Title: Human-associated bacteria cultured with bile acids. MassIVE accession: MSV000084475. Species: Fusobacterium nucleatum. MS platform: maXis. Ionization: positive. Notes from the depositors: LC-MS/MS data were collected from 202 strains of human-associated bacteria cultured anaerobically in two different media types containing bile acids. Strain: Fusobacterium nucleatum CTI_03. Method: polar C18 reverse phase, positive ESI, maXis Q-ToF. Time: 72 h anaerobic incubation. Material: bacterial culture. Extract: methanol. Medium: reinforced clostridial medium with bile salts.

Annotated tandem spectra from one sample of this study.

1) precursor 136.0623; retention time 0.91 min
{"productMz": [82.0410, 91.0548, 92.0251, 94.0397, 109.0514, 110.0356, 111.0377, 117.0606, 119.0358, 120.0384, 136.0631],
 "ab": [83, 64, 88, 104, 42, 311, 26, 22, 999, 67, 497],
 "ann": ["", "", "C4H2N3+ loss of CH4N2", "C4H4N3+ loss of CH2N2", "C4H5N4+ loss of HCN", "", "", "", "C5H3N4+ loss of NH3", "", "C5H6N5+ precursor"]}
Which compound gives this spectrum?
The ion is C5H6N5+. Likely class: Imidazopyrimidines.

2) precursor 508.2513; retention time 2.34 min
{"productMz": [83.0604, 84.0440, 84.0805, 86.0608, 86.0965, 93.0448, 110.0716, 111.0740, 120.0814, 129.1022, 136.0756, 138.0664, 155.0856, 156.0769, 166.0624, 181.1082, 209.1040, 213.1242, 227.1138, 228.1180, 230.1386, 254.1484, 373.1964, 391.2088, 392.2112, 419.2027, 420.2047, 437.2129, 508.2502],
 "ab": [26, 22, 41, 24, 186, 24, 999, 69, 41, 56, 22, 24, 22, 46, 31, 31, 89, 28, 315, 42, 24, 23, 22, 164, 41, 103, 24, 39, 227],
 "ann": ["", "", "C5H10N+", "", "C5H12N+", "", "C5H8N3+", "", "C8H10N+", "C6H13N2O+", "", "", "", "C6H10N3O2+", "", "", "C9H13N4O2+", "", "", "", "", "", "", "C18H27N6O4+", "", "C19H27N6O5+ loss of C3H7NO2", "", "", "C22H34N7O7+ precursor"]}
What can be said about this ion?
Ion C22H34N7O7+, likely [M+H]+ of C22H33N7O7; structure open. Likely class: Polypeptides.
Ranked candidates for C22H33N7O7 [M+H]+: CCC(C)C(NC(=O)CNC(=O)C1CCC(=O)N1)C(=O)NC(Cc1cnc[nH]1)C(=O)NC(C)C(=O)O (in silico): 0.21 | not listed: 0.79

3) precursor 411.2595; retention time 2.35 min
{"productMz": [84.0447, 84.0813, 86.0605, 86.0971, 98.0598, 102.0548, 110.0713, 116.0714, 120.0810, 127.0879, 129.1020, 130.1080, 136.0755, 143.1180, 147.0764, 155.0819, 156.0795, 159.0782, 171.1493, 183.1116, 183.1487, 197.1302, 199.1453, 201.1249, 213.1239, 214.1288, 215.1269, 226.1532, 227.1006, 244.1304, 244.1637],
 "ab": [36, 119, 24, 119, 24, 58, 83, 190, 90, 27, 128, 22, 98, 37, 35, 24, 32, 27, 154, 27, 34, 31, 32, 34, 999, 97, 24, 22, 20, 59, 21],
 "ann": ["", "C5H10N+", "", "C5H12N+", "", "C4H8NO2+", "C5H8N3+", "C5H10NO2+", "C8H10N+", "", "C6H13N2O+", "", "C8H10NO+", "", "", "", "", "", "C9H19N2O+", "", "", "", "", "", "C10H17N2O3+", "", "", "", "", "", ""]}
What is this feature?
Ion C20H35N4O5+, likely [M+H]+ of C20H34N4O5; structure open. Likely class: Polypeptides.
Ranked candidates for C20H34N4O5 [M+H]+: CC(C)C(N)C(=O)NC(C(=O)N1CCCC1C(=O)N1CCCC1C(=O)O)C(C)C: 0.48 | not listed: 0.52

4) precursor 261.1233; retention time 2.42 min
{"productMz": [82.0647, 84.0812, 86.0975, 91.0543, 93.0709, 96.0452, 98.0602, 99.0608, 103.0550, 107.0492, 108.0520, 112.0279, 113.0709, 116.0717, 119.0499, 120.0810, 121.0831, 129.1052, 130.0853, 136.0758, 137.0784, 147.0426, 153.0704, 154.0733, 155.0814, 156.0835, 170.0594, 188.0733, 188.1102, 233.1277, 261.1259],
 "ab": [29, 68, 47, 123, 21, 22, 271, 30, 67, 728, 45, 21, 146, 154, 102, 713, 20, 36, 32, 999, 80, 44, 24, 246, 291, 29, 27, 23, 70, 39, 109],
 "ann": ["C5H8N+", "", "", "C7H7+", "", "C5H6NO+", "C5H8NO+", "", "", "C7H7O+", "", "", "C5H9N2O+", "", "C8H7O+", "", "", "", "", "C8H10NO+", "", "", "C12H9+", "C7H10N2O2+•", "C7H11N2O2+", "", "", "", "", "C13H17N2O2+ loss of CO", "C14H17N2O3+ precursor"]}
Identity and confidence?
Tentative: cyclo(tyrosyl-prolyl) (C14H16N2O3, [M+H]+), O=C1C(Cc2ccc(O)cc2)N=C(O)C2CCCN12, or a close isomer.

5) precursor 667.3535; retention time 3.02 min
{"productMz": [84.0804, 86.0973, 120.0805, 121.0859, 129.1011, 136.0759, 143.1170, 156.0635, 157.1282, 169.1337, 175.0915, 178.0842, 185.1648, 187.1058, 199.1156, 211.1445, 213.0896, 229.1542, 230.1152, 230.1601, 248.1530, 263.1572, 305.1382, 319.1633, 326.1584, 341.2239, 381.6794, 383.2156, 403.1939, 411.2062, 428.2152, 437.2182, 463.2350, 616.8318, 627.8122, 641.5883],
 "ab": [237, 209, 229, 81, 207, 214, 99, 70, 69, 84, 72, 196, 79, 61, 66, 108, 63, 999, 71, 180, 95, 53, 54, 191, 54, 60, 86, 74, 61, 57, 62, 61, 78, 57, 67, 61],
 "ann": ["C5H10N+", "C5H12N+", "C8H10N+", "", "", "", "C7H15N2O+", "", "", "C9H17N2O+", "C12H12F+", "", "C10H21N2O+", "", "", "", "", "", "", "", "", "", "", "", "", "", "", "C28H28F+", "", "", "", "", "", "", "", ""]}
Best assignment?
C37H44FN8O3+ fits the precursor and fragments; [M+H]+ of C37H43FN8O3. Structure not assigned.

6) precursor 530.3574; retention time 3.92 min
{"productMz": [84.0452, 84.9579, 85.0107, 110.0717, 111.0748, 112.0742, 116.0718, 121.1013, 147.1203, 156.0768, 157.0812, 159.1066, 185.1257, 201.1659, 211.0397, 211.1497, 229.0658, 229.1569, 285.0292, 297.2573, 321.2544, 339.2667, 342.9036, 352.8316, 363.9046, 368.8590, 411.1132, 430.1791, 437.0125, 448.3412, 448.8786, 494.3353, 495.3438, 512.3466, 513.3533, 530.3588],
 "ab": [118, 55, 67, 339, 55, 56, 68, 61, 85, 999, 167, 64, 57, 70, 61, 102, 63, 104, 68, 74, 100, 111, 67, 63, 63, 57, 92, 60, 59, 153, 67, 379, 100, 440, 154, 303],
 "ann": ["C4H6NO+", "", "", "C5H8N3+", "", "", "", "C9H13+", "", "C6H10N3O2+", "", "", "", "", "C13H7O3+", "", "C17H9O+", "C14H19N3+•", "", "C22H33+", "C19H33N2O2+", "", "", "", "", "", "", "", "", "C27H46NO4+ loss of C3H2N2O", "", "C30H44N3O3+ loss of 2 H2O", "", "C30H46N3O4+ loss of H2O", "C30H47N3O4+•", "C30H48N3O5+ precursor"]}
Which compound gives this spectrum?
Ion C30H48N3O5+, likely [M+H]+ of C30H47N3O5; structure open. Likely class: Steroids and steroid derivatives.
Ranked candidates for C30H47N3O5 [M+H]+: His-DCA, CC(CCC(=O)NC(Cc1cnc[nH]1)C(=O)O)C1CCC2C3CCC4CC(O)CCC4(C)C3CC(O)C12C: 0.25 | CC(CCC(=O)NC(Cc1c[nH]cn1)C(=O)O)C1CCC2C3C(O)CC4CCCCC4(C)C3CC(O)C12C (in silico): 0.14 | His-CDCA, CC(CCC(=O)NC(Cc1cnc[nH]1)C(=O)O)C1CCC2C3C(O)CC4CC(O)CCC4(C)C3CCC12C: 0.13 | not listed: 0.48
